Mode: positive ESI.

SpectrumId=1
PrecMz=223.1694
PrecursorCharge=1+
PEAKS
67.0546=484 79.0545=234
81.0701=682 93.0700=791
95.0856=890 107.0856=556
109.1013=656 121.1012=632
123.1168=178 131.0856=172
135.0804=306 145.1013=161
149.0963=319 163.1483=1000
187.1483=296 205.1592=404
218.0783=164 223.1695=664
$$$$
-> The ion is C14H23O2+. It comes off at 5.0 min.
Annotated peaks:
- 67.0546: C5H7+ (loss of C9H16O2)
- 79.0545: C6H7+ (loss of C8H16O2)
- 81.0701: C6H9+ (loss of C8H14O2)
- 93.0700: C7H9+ (loss of C7H14O2)
- 95.0856: C7H11+ (loss of C7H12O2)
- 107.0856: C8H11+ (loss of C6H12O2)
- 109.1013: C8H13+ (loss of C6H10O2)
- 121.1012: C9H13+ (loss of C5H10O2)
- 123.1168: C9H15+ (loss of C5H8O2)
- 135.0804: C9H11O+ (loss of C5H12O)
- 145.1013: C11H13+ (loss of C3H10O2)
- 149.0963: C10H13O+ (loss of C4H10O)
- 163.1483: C12H19+ (loss of C2H4O2)
- 187.1483: C14H19+ (loss of 2 H2O)
- 205.1592: C14H21O+ (loss of H2O)
- 223.1695: precursor

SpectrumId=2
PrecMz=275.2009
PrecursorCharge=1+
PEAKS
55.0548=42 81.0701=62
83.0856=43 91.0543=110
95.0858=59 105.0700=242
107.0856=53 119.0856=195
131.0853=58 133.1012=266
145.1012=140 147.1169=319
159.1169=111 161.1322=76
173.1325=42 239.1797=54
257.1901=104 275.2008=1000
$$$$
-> The ion is C18H27O2+. Likely class: Fatty Acyls. It comes off at 4.6 min.
Annotated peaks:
- 55.0548: C4H7+
- 81.0701: C6H9+ (loss of C12H18O2)
- 83.0856: C6H11+ (loss of C12H16O2)
- 91.0543: C7H7+ (loss of C11H20O2)
- 95.0858: C7H11+ (loss of C11H16O2)
- 105.0700: C8H9+ (loss of C10H18O2)
- 107.0856: C8H11+ (loss of C10H16O2)
- 119.0856: C9H11+ (loss of C9H16O2)
- 131.0853: C10H11+ (loss of C8H16O2)
- 133.1012: C10H13+ (loss of C8H14O2)
- 145.1012: C11H13+ (loss of C7H14O2)
- 147.1169: C11H15+ (loss of C7H12O2)
- 159.1169: C12H15+ (loss of C6H12O2)
- 161.1322: C12H17+ (loss of C6H10O2)
- 173.1325: C13H17+ (loss of C5H10O2)
- 239.1797: C18H23+ (loss of 2 H2O)
- 257.1901: C18H25O+ (loss of H2O)
- 275.2008: precursor

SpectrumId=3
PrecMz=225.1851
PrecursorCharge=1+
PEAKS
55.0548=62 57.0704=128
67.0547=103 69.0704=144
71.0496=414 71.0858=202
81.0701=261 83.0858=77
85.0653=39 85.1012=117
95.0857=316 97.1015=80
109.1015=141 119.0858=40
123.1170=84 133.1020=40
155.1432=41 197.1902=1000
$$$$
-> The ion is C14H25O2+. It comes off at 6.1 min.
Annotated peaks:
- 55.0548: C4H7+ (loss of C10H18O2)
- 57.0704: C4H9+ (loss of C10H16O2)
- 67.0547: C5H7+ (loss of C9H18O2)
- 69.0704: C5H9+ (loss of C9H16O2)
- 71.0496: C4H7O+ (loss of C10H18O)
- 71.0858: C5H11+ (loss of C9H14O2)
- 81.0701: C6H9+ (loss of C8H16O2)
- 83.0858: C6H11+ (loss of C8H14O2)
- 85.1012: C6H13+ (loss of C8H12O2)
- 95.0857: C7H11+ (loss of C7H14O2)
- 97.1015: C7H13+ (loss of C7H12O2)
- 109.1015: C8H13+ (loss of C6H12O2)
- 119.0858: C9H11+ (loss of C5H14O2)
- 123.1170: C9H15+ (loss of C5H10O2)
- 155.1432: C10H19O+ (loss of C4H6O)
- 197.1902: C13H25O+ (loss of CO)

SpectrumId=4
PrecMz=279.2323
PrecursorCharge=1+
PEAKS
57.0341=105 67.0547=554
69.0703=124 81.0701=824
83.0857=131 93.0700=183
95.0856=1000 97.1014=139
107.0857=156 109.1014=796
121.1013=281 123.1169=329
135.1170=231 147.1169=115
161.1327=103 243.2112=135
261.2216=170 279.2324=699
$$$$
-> The ion is C18H31O2+. It comes off at 5.3 min.
Annotated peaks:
- 57.0341: C3H5O+
- 67.0547: C5H7+
- 69.0703: C5H9+
- 81.0701: C6H9+ (loss of C12H22O2)
- 83.0857: C6H11+ (loss of C12H20O2)
- 93.0700: C7H9+ (loss of C11H22O2)
- 95.0856: C7H11+ (loss of C11H20O2)
- 97.1014: C7H13+ (loss of C11H18O2)
- 107.0857: C8H11+ (loss of C10H20O2)
- 109.1014: C8H13+ (loss of C10H18O2)
- 121.1013: C9H13+ (loss of C9H18O2)
- 123.1169: C9H15+ (loss of C9H16O2)
- 135.1170: C10H15+ (loss of C8H16O2)
- 147.1169: C11H15+ (loss of C7H16O2)
- 161.1327: C12H17+ (loss of C6H14O2)
- 243.2112: C18H27+ (loss of 2 H2O)
- 261.2216: C18H29O+ (loss of H2O)
- 279.2324: precursor

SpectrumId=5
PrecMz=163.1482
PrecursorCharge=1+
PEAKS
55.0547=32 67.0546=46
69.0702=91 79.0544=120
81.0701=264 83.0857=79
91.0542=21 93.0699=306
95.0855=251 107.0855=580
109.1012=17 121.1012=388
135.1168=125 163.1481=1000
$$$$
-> The ion is C12H19+. It comes off at 5.0 min.
Annotated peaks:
- 55.0547: C4H7+ (loss of C8H12)
- 67.0546: C5H7+ (loss of C7H12)
- 69.0702: C5H9+ (loss of C7H10)
- 79.0544: C6H7+ (loss of C6H12)
- 81.0701: C6H9+ (loss of C6H10)
- 83.0857: C6H11+ (loss of C6H8)
- 93.0699: C7H9+ (loss of C5H10)
- 95.0855: C7H11+ (loss of C5H8)
- 107.0855: C8H11+ (loss of C4H8)
- 121.1012: C9H13+ (loss of C3H6)
- 135.1168: C10H15+ (loss of C2H4)
- 163.1481: precursor

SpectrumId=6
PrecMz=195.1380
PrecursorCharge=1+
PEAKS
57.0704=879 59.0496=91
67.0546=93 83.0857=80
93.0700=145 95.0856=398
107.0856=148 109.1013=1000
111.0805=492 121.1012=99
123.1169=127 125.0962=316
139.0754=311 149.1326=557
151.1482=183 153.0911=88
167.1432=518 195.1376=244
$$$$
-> The ion is C12H19O2+. It comes off at 4.8 min.
Annotated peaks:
- 57.0704: C4H9+ (loss of C8H10O2)
- 59.0496: C3H7O+ (loss of C9H12O)
- 67.0546: C5H7+ (loss of C7H12O2)
- 83.0857: C6H11+ (loss of C6H8O2)
- 93.0700: C7H9+ (loss of C5H10O2)
- 95.0856: C7H11+ (loss of C5H8O2)
- 107.0856: C8H11+ (loss of C4H8O2)
- 109.1013: C8H13+ (loss of C4H6O2)
- 111.0805: C7H11O+ (loss of C5H8O)
- 121.1012: C9H13+ (loss of C3H6O2)
- 123.1169: C9H15+ (loss of C3H4O2)
- 125.0962: C8H13O+ (loss of C4H6O)
- 139.0754: C8H11O2+ (loss of C4H8)
- 149.1326: C11H17+ (loss of CH2O2)
- 151.1482: C11H19+ (loss of CO2)
- 153.0911: C9H13O2+ (loss of C3H6)
- 167.1432: C11H19O+ (loss of CO)
- 195.1376: precursor

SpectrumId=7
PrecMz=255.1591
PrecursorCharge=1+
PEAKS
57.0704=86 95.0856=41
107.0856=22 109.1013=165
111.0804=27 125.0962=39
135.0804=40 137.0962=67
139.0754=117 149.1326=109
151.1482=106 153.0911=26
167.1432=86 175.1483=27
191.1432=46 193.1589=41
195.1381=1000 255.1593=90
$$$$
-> The ion is C14H23O4+. It comes off at 4.8 min.
Annotated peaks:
- 57.0704: C4H9+ (loss of C10H14O4)
- 95.0856: C7H11+ (loss of C7H12O4)
- 109.1013: C8H13+ (loss of C6H10O4)
- 137.0962: C9H13O+ (loss of C5H10O3)
- 139.0754: C8H11O2+ (loss of C6H12O2)
- 149.1326: C11H17+ (loss of C3H6O4)
- 151.1482: C11H19+ (loss of C3H4O4)
- 167.1432: C11H19O+ (loss of C3H4O3)
- 191.1432: C13H19O+ (loss of CH2O2 + H2O)
- 193.1589: C13H21O+ (loss of CH2O3)
- 195.1381: C12H19O2+ (loss of C2H4O2)
- 255.1593: precursor

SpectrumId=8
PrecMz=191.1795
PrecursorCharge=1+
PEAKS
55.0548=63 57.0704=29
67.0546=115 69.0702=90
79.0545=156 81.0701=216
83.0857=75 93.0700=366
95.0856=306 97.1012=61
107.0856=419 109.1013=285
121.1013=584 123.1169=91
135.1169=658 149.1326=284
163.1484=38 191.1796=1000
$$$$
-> The ion is C14H23+. It comes off at 5.8 min.
Annotated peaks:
- 55.0548: C4H7+ (loss of C10H16)
- 57.0704: C4H9+ (loss of C10H14)
- 67.0546: C5H7+ (loss of C9H16)
- 69.0702: C5H9+ (loss of C9H14)
- 79.0545: C6H7+ (loss of C8H16)
- 81.0701: C6H9+ (loss of C8H14)
- 83.0857: C6H11+ (loss of C8H12)
- 93.0700: C7H9+ (loss of C7H14)
- 95.0856: C7H11+ (loss of C7H12)
- 97.1012: C7H13+ (loss of C7H10)
- 107.0856: C8H11+ (loss of C6H12)
- 109.1013: C8H13+ (loss of C6H10)
- 121.1013: C9H13+ (loss of C5H10)
- 123.1169: C9H15+ (loss of C5H8)
- 135.1169: C10H15+ (loss of C4H8)
- 149.1326: C11H17+ (loss of C3H6)
- 163.1484: C12H19+ (loss of C2H4)
- 191.1796: precursor

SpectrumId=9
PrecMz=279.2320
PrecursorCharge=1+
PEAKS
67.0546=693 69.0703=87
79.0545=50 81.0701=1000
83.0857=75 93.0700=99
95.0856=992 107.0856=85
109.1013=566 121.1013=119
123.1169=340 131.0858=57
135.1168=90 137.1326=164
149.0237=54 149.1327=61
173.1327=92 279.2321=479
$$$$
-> The ion is C18H31O2+. Likely class: Fatty Acyls. It comes off at 6.2 min.
Annotated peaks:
- 67.0546: C5H7+
- 69.0703: C5H9+
- 79.0545: C6H7+
- 81.0701: C6H9+ (loss of C12H22O2)
- 83.0857: C6H11+ (loss of C12H20O2)
- 93.0700: C7H9+ (loss of C11H22O2)
- 95.0856: C7H11+ (loss of C11H20O2)
- 107.0856: C8H11+ (loss of C10H20O2)
- 109.1013: C8H13+ (loss of C10H18O2)
- 121.1013: C9H13+ (loss of C9H18O2)
- 123.1169: C9H15+ (loss of C9H16O2)
- 131.0858: C10H11+ (loss of C8H20O2)
- 135.1168: C10H15+ (loss of C8H16O2)
- 137.1326: C10H17+ (loss of C8H14O2)
- 149.1327: C11H17+ (loss of C7H14O2)
- 279.2321: precursor

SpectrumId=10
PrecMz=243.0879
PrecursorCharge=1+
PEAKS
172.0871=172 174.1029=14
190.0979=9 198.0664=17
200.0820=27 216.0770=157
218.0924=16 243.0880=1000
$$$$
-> Level 2: lumichrome | C12H10N4O2 | [M+H]+ | c12cc(C)c(C)cc1nc1nc(O)nc(O)c1n2. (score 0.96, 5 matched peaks). It comes off at 3.3 min.
Annotated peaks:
- 172.0871: C10H10N3+ (loss of C2HNO2)
- 198.0664: C11H8N3O+ (loss of CH3NO)
- 200.0820: C11H10N3O+ (loss of HNCO)
- 216.0770: C11H10N3O2+ (loss of HCN)
- 243.0880: precursor

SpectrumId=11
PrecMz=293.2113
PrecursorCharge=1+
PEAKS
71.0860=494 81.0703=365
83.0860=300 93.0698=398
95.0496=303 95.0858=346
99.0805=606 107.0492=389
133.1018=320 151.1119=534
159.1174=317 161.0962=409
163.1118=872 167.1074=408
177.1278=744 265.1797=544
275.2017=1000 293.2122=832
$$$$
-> The ion is C18H29O3+. It comes off at 5.3 min.
Annotated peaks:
- 71.0860: C5H11+
- 81.0703: C6H9+
- 83.0860: C6H11+
- 93.0698: C7H9+
- 95.0496: C6H7O+ (loss of C12H22O2)
- 95.0858: C7H11+ (loss of C11H18O3)
- 99.0805: C6H11O+ (loss of C12H18O2)
- 107.0492: C7H7O+ (loss of C11H22O2)
- 133.1018: C10H13+ (loss of C8H16O3)
- 151.1119: C10H15O+ (loss of C8H14O2)
- 159.1174: C12H15+ (loss of C6H14O3)
- 161.0962: C11H13O+ (loss of C7H16O2)
- 163.1118: C11H15O+ (loss of C7H14O2)
- 167.1074: C10H15O2+ (loss of C8H14O)
- 177.1278: C12H17O+ (loss of C6H12O2)
- 265.1797: C16H25O3+ (loss of C2H4)
- 275.2017: C18H27O2+ (loss of H2O)
- 293.2122: precursor

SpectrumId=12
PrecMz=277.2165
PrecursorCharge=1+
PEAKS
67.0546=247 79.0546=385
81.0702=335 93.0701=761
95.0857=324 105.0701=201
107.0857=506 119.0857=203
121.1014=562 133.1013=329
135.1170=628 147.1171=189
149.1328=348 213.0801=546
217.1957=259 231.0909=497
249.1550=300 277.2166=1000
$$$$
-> The ion is C18H29O2+. It comes off at 5.9 min.
Annotated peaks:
- 67.0546: C5H7+
- 79.0546: C6H7+ (loss of C12H22O2)
- 81.0702: C6H9+ (loss of C12H20O2)
- 93.0701: C7H9+ (loss of C11H20O2)
- 95.0857: C7H11+ (loss of C11H18O2)
- 105.0701: C8H9+ (loss of C10H20O2)
- 107.0857: C8H11+ (loss of C10H18O2)
- 119.0857: C9H11+ (loss of C9H18O2)
- 121.1014: C9H13+ (loss of C9H16O2)
- 133.1013: C10H13+ (loss of C8H16O2)
- 135.1170: C10H15+ (loss of C8H14O2)
- 147.1171: C11H15+ (loss of C7H14O2)
- 149.1328: C11H17+ (loss of C7H12O2)
- 217.1957: C16H25+ (loss of C2H4O2)
- 277.2166: precursor

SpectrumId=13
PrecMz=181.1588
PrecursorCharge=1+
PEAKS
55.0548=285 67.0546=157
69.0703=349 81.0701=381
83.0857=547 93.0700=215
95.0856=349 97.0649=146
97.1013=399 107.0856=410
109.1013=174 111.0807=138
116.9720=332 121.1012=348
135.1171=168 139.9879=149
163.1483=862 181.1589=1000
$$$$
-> The ion is C12H21O+. It comes off at 6.2 min.
Annotated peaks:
- 55.0548: C4H7+ (loss of C8H14O)
- 67.0546: C5H7+ (loss of C7H14O)
- 69.0703: C5H9+ (loss of C7H12O)
- 81.0701: C6H9+ (loss of C6H12O)
- 83.0857: C6H11+ (loss of C6H10O)
- 93.0700: C7H9+ (loss of C5H12O)
- 95.0856: C7H11+ (loss of C5H10O)
- 97.0649: C6H9O+ (loss of C6H12)
- 97.1013: C7H13+ (loss of C5H8O)
- 107.0856: C8H11+ (loss of C4H10O)
- 109.1013: C8H13+ (loss of C4H8O)
- 111.0807: C7H11O+ (loss of C5H10)
- 121.1012: C9H13+ (loss of C3H8O)
- 135.1171: C10H15+ (loss of C2H6O)
- 163.1483: C12H19+ (loss of H2O)
- 181.1589: precursor

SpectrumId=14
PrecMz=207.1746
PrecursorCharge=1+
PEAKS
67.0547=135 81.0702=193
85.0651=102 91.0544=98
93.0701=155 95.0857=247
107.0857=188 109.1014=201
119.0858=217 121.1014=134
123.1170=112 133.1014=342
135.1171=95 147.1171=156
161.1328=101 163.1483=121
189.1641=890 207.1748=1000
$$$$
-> The ion is C14H23O+. It comes off at 5.3 min.
Annotated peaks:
- 67.0547: C5H7+ (loss of C9H16O)
- 81.0702: C6H9+ (loss of C8H14O)
- 85.0651: C5H9O+ (loss of C9H14)
- 91.0544: C7H7+ (loss of C7H16O)
- 93.0701: C7H9+ (loss of C7H14O)
- 95.0857: C7H11+ (loss of C7H12O)
- 107.0857: C8H11+ (loss of C6H12O)
- 109.1014: C8H13+ (loss of C6H10O)
- 119.0858: C9H11+ (loss of C5H12O)
- 121.1014: C9H13+ (loss of C5H10O)
- 123.1170: C9H15+ (loss of C5H8O)
- 133.1014: C10H13+ (loss of C4H10O)
- 135.1171: C10H15+ (loss of C4H8O)
- 147.1171: C11H15+ (loss of C3H8O)
- 161.1328: C12H17+ (loss of C2H6O)
- 163.1483: C12H19+ (loss of C2H4O)
- 189.1641: C14H21+ (loss of H2O)
- 207.1748: precursor

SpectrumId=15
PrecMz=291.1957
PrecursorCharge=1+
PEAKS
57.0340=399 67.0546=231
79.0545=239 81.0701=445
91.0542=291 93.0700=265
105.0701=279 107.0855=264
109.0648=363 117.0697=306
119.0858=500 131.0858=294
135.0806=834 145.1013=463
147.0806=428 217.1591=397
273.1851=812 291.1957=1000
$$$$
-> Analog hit: FA 18:2;O3 | [M+H-2H2O]+ | delta -2.0157 | -H2. That gives C18H27O3+. The scaffold is a hypothesis. It comes off at 4.9 min.
Annotated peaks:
- 67.0546: C5H7+
- 79.0545: C6H7+
- 81.0701: C6H9+
- 91.0542: C7H7+
- 93.0700: C7H9+ (loss of C11H18O3)
- 105.0701: C8H9+ (loss of C10H18O3)
- 107.0855: C8H11+ (loss of C10H16O3)
- 109.0648: C7H9O+ (loss of C11H18O2)
- 117.0697: C9H9+ (loss of C9H18O3)
- 119.0858: C9H11+ (loss of C9H16O3)
- 131.0858: C10H11+ (loss of C8H16O3)
- 135.0806: C9H11O+ (loss of C9H16O2)
- 145.1013: C11H13+ (loss of C7H14O3)
- 147.0806: C10H11O+ (loss of C8H16O2)
- 273.1851: C18H25O2+ (loss of H2O)
- 291.1957: precursor

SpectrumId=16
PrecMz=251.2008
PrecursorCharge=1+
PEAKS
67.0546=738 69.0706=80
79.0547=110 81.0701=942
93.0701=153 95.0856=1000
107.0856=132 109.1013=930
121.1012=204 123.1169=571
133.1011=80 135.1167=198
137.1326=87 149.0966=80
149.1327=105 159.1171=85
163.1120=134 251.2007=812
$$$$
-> The ion is C16H27O2+. It comes off at 5.6 min.
Annotated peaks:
- 67.0546: C5H7+ (loss of C11H20O2)
- 69.0706: C5H9+ (loss of C11H18O2)
- 79.0547: C6H7+ (loss of C10H20O2)
- 81.0701: C6H9+ (loss of C10H18O2)
- 93.0701: C7H9+ (loss of C9H18O2)
- 95.0856: C7H11+ (loss of C9H16O2)
- 107.0856: C8H11+ (loss of C8H16O2)
- 109.1013: C8H13+ (loss of C8H14O2)
- 121.1012: C9H13+ (loss of C7H14O2)
- 123.1169: C9H15+ (loss of C7H12O2)
- 133.1011: C10H13+ (loss of C6H14O2)
- 135.1167: C10H15+ (loss of C6H12O2)
- 137.1326: C10H17+ (loss of C6H10O2)
- 149.0966: C10H13O+ (loss of C6H14O)
- 149.1327: C11H17+ (loss of C5H10O2)
- 163.1120: C11H15O+ (loss of C5H12O)
- 251.2007: precursor

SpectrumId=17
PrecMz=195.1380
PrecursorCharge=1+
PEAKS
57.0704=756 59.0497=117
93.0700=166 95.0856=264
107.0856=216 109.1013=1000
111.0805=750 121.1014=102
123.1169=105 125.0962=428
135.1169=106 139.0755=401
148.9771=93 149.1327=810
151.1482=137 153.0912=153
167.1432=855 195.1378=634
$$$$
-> The ion is C12H19O2+. It comes off at 5.2 min.
Annotated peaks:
- 57.0704: C4H9+ (loss of C8H10O2)
- 59.0497: C3H7O+ (loss of C9H12O)
- 93.0700: C7H9+ (loss of C5H10O2)
- 95.0856: C7H11+ (loss of C5H8O2)
- 107.0856: C8H11+ (loss of C4H8O2)
- 109.1013: C8H13+ (loss of C4H6O2)
- 111.0805: C7H11O+ (loss of C5H8O)
- 121.1014: C9H13+ (loss of C3H6O2)
- 123.1169: C9H15+ (loss of C3H4O2)
- 125.0962: C8H13O+ (loss of C4H6O)
- 135.1169: C10H15+ (loss of C2H4O2)
- 139.0755: C8H11O2+ (loss of C4H8)
- 149.1327: C11H17+ (loss of CH2O2)
- 151.1482: C11H19+ (loss of CO2)
- 153.0912: C9H13O2+ (loss of C3H6)
- 167.1432: C11H19O+ (loss of CO)
- 195.1378: precursor

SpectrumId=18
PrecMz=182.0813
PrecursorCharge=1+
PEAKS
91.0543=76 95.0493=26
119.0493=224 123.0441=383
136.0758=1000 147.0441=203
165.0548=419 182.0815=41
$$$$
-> Tyrosine, C9H11NO3, [M+H]+, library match (level 2). SMILES c1cc(CC(N)C(=O)O)ccc1O. Class: Organic acids and derivatives / Carboxylic acids and derivatives. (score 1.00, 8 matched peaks). It comes off at 4.3 min.
Annotated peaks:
- 91.0543: C7H7+ (loss of C2H5NO3)
- 95.0493: C6H7O+ (loss of C3H5NO2)
- 119.0493: C8H7O+ (loss of CH5NO2)
- 123.0441: C7H7O2+ (loss of C2H5NO)
- 136.0758: C8H10NO+ (loss of CH2O2)
- 147.0441: C9H7O2+ (loss of H2O + NH3)
- 165.0548: C9H9O3+ (loss of NH3)
- 182.0815: precursor

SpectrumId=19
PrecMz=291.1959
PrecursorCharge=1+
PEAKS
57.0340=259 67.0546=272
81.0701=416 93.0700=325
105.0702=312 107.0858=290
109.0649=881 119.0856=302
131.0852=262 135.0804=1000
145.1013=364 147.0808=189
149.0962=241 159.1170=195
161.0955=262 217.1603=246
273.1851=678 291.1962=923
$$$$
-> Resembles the [M+H-2H2O]+ spectrum of FA 18:2;O3 (m/z 293.2111); the precursor differs by -H2. That gives C18H27O3+. The link is tentative. It comes off at 4.6 min.
Annotated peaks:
- 67.0546: C5H7+
- 81.0701: C6H9+
- 93.0700: C7H9+ (loss of C11H18O3)
- 105.0702: C8H9+ (loss of C10H18O3)
- 107.0858: C8H11+ (loss of C10H16O3)
- 109.0649: C7H9O+ (loss of C11H18O2)
- 119.0856: C9H11+ (loss of C9H16O3)
- 131.0852: C10H11+ (loss of C8H16O3)
- 135.0804: C9H11O+ (loss of C9H16O2)
- 145.1013: C11H13+ (loss of C7H14O3)
- 147.0808: C10H11O+ (loss of C8H16O2)
- 149.0962: C10H13O+ (loss of C8H14O2)
- 159.1170: C12H15+ (loss of C6H12O3)
- 161.0955: C11H13O+ (loss of C7H14O2)
- 273.1851: C18H25O2+ (loss of H2O)
- 291.1962: precursor

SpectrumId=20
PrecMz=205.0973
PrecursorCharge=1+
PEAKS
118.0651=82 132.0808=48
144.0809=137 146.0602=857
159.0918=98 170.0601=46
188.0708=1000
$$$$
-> C11H12N2O2, seen as [M+H]+. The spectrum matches Tryptophan, NC(Cc1c[nH]c2ccccc12)C(=O)O (MSI level 2). The spectrum does not separate it from O=C(O)CNCc1c[nH]c2ccccc12. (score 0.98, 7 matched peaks). It comes off at 3.3 min.
Annotated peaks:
- 118.0651: C8H8N+ (loss of C3H5NO2)
- 132.0808: C9H10N+ (loss of C2H3NO2)
- 144.0809: C10H10N+ (loss of CH3NO2)
- 146.0602: C9H8NO+ (loss of C2H5NO)
- 159.0918: C10H11N2+ (loss of CH2O2)
- 170.0601: C11H8NO+ (loss of H2O + NH3)
- 188.0708: C11H10NO2+ (loss of NH3)

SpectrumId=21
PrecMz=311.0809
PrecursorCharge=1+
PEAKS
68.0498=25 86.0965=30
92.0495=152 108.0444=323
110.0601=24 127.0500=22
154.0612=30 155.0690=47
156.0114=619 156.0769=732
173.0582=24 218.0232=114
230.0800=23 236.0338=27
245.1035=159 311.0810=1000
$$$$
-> Putatively Sulfadimethoxine (C12H14N4O4S, [M+H]+): COc1cc(NS(=O)(=O)c2ccc(N)cc2)nc(OC)n1 The spectrum does not separate it from Sulfadoxine (COc1ncnc(NS(=O)(=O)c2ccc(N)cc2)c1OC). (Benzene and substituted derivatives). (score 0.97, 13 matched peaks). It comes off at 3.6 min.
Annotated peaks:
- 92.0495: C6H6N+
- 108.0444: C6H6NO+
- 110.0601: C6H8NO+
- 127.0500: C5H7N2O2+ (loss of C7H8N2O2S)
- 154.0612: C6H8N3O2+ (loss of C6H7NO2S)
- 156.0114: C6H6NO2S+ (loss of C6H9N3O2)
- 156.0769: C6H10N3O2+ (loss of C6H5NO2S)
- 218.0232: C6H8N3O4S+ (loss of C6H7N)
- 245.1035: C12H13N4O2+ (loss of H2O2S)
- 311.0810: precursor

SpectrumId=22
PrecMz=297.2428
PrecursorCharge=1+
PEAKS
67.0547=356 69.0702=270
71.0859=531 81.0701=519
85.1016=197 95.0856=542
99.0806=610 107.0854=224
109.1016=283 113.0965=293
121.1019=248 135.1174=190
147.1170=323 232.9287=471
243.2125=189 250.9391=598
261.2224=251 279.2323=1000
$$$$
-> The ion is C18H33O3+. It comes off at 5.5 min.
Annotated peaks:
- 67.0547: C5H7+
- 69.0702: C5H9+
- 71.0859: C5H11+
- 81.0701: C6H9+
- 85.1016: C6H13+
- 95.0856: C7H11+
- 99.0806: C6H11O+ (loss of C12H22O2)
- 107.0854: C8H11+ (loss of C10H22O3)
- 109.1016: C8H13+ (loss of C10H20O3)
- 113.0965: C7H13O+ (loss of C11H20O2)
- 121.1019: C9H13+ (loss of C9H20O3)
- 135.1174: C10H15+ (loss of C8H18O3)
- 147.1170: C11H15+ (loss of C7H18O3)
- 261.2224: C18H29O+ (loss of 2 H2O)
- 279.2323: C18H31O2+ (loss of H2O)

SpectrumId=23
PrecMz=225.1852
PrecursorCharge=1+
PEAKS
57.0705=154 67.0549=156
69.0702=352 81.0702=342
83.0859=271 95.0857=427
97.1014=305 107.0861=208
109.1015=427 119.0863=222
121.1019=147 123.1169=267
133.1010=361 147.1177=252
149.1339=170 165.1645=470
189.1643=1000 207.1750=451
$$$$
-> The ion is C14H25O2+. It comes off at 5.3 min.
Annotated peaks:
- 57.0705: C4H9+ (loss of C10H16O2)
- 67.0549: C5H7+ (loss of C9H18O2)
- 69.0702: C5H9+ (loss of C9H16O2)
- 81.0702: C6H9+ (loss of C8H16O2)
- 83.0859: C6H11+ (loss of C8H14O2)
- 95.0857: C7H11+ (loss of C7H14O2)
- 97.1014: C7H13+ (loss of C7H12O2)
- 107.0861: C8H11+ (loss of C6H14O2)
- 109.1015: C8H13+ (loss of C6H12O2)
- 119.0863: C9H11+ (loss of C5H14O2)
- 121.1019: C9H13+ (loss of C5H12O2)
- 123.1169: C9H15+ (loss of C5H10O2)
- 147.1177: C11H15+ (loss of C3H10O2)
- 165.1645: C12H21+ (loss of C2H4O2)
- 189.1643: C14H21+ (loss of 2 H2O)
- 207.1750: C14H23O+ (loss of H2O)

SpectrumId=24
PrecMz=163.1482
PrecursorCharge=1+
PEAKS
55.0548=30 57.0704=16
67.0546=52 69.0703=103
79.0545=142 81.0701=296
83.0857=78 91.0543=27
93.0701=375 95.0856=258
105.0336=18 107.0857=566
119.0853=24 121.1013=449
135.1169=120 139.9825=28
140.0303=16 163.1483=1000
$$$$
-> The ion is C12H19+. Possibly formed in the source. It comes off at 6.2 min.
Annotated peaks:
- 55.0548: C4H7+ (loss of C8H12)
- 67.0546: C5H7+ (loss of C7H12)
- 69.0703: C5H9+ (loss of C7H10)
- 79.0545: C6H7+ (loss of C6H12)
- 81.0701: C6H9+ (loss of C6H10)
- 83.0857: C6H11+ (loss of C6H8)
- 91.0543: C7H7+ (loss of C5H12)
- 93.0701: C7H9+ (loss of C5H10)
- 95.0856: C7H11+ (loss of C5H8)
- 107.0857: C8H11+ (loss of C4H8)
- 119.0853: C9H11+ (loss of C3H8)
- 121.1013: C9H13+ (loss of C3H6)
- 135.1169: C10H15+ (loss of C2H4)
- 163.1483: precursor

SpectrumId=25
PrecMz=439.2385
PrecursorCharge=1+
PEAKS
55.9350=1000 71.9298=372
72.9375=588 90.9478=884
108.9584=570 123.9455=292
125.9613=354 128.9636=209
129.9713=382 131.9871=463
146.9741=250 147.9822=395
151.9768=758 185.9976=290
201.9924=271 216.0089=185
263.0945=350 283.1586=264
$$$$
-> No confident match or formula. It comes off at 5.9 min.

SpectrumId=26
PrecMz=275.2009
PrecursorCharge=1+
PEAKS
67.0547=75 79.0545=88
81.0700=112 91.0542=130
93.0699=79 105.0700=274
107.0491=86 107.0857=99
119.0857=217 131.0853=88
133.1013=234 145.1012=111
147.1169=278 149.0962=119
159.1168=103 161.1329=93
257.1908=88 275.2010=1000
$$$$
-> The ion is C18H27O2+. Likely class: Fatty Acyls. It comes off at 5.2 min.
Annotated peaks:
- 67.0547: C5H7+
- 79.0545: C6H7+ (loss of C12H20O2)
- 81.0700: C6H9+ (loss of C12H18O2)
- 91.0542: C7H7+ (loss of C11H20O2)
- 93.0699: C7H9+ (loss of C11H18O2)
- 105.0700: C8H9+ (loss of C10H18O2)
- 107.0491: C7H7O+ (loss of C11H20O)
- 107.0857: C8H11+ (loss of C10H16O2)
- 119.0857: C9H11+ (loss of C9H16O2)
- 131.0853: C10H11+ (loss of C8H16O2)
- 133.1013: C10H13+ (loss of C8H14O2)
- 145.1012: C11H13+ (loss of C7H14O2)
- 147.1169: C11H15+ (loss of C7H12O2)
- 149.0962: C10H13O+ (loss of C8H14O)
- 159.1168: C12H15+ (loss of C6H12O2)
- 161.1329: C12H17+ (loss of C6H10O2)
- 257.1908: C18H25O+ (loss of H2O)
- 275.2010: precursor

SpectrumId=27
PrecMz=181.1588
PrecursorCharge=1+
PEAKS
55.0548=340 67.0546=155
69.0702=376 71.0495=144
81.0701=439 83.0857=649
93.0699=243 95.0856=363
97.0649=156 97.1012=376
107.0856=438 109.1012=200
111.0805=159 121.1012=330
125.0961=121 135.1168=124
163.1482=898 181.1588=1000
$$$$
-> The ion is C12H21O+. It comes off at 5.0 min.
Annotated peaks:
- 55.0548: C4H7+ (loss of C8H14O)
- 67.0546: C5H7+ (loss of C7H14O)
- 69.0702: C5H9+ (loss of C7H12O)
- 71.0495: C4H7O+ (loss of C8H14)
- 81.0701: C6H9+ (loss of C6H12O)
- 83.0857: C6H11+ (loss of C6H10O)
- 93.0699: C7H9+ (loss of C5H12O)
- 95.0856: C7H11+ (loss of C5H10O)
- 97.0649: C6H9O+ (loss of C6H12)
- 97.1012: C7H13+ (loss of C5H8O)
- 107.0856: C8H11+ (loss of C4H10O)
- 109.1012: C8H13+ (loss of C4H8O)
- 111.0805: C7H11O+ (loss of C5H10)
- 121.1012: C9H13+ (loss of C3H8O)
- 125.0961: C8H13O+ (loss of C4H8)
- 135.1168: C10H15+ (loss of C2H6O)
- 163.1482: C12H19+ (loss of H2O)
- 181.1588: precursor

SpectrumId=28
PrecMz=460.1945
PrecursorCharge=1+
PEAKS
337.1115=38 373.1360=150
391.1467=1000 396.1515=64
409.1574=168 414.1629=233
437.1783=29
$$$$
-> No annotation. It comes off at 5.7 min.

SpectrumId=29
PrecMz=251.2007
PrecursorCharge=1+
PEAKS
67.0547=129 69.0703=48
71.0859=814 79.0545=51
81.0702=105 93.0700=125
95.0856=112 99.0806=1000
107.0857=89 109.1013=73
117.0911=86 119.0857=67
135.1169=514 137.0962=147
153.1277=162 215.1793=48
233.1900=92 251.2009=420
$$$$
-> The ion is C16H27O2+. It comes off at 6.1 min.
Annotated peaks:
- 67.0547: C5H7+ (loss of C11H20O2)
- 69.0703: C5H9+ (loss of C11H18O2)
- 71.0859: C5H11+ (loss of C11H16O2)
- 79.0545: C6H7+ (loss of C10H20O2)
- 81.0702: C6H9+ (loss of C10H18O2)
- 93.0700: C7H9+ (loss of C9H18O2)
- 95.0856: C7H11+ (loss of C9H16O2)
- 99.0806: C6H11O+ (loss of C10H16O)
- 107.0857: C8H11+ (loss of C8H16O2)
- 109.1013: C8H13+ (loss of C8H14O2)
- 117.0911: C6H13O2+ (loss of C10H14)
- 119.0857: C9H11+ (loss of C7H16O2)
- 135.1169: C10H15+ (loss of C6H12O2)
- 137.0962: C9H13O+ (loss of C7H14O)
- 153.1277: C10H17O+ (loss of C6H10O)
- 215.1793: C16H23+ (loss of 2 H2O)
- 233.1900: C16H25O+ (loss of H2O)
- 251.2009: precursor
Chance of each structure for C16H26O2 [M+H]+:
- (6,6-dimethyl-2-bicyclo[3.1.1]hept-2-enyl)methyl hexanoate, CCCCCC(=O)OCC1=CCC2CC1C2(C)C (24%)
- hexadeca-7,9-diene-6,11-dione, CCCCCC(=O)C=CC=CC(=O)CCCCC (13%)
- 2-adamantyl hexanoate, CCCCCC(=O)OC1C2CC3CC(C2)CC1C3 (3%)
- other (60%)

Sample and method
Acquired on: Q Exactive
Run type: medium control
Project: Cheese culture extracts 20190516
Keywords: cheese, bacteria, siderophore
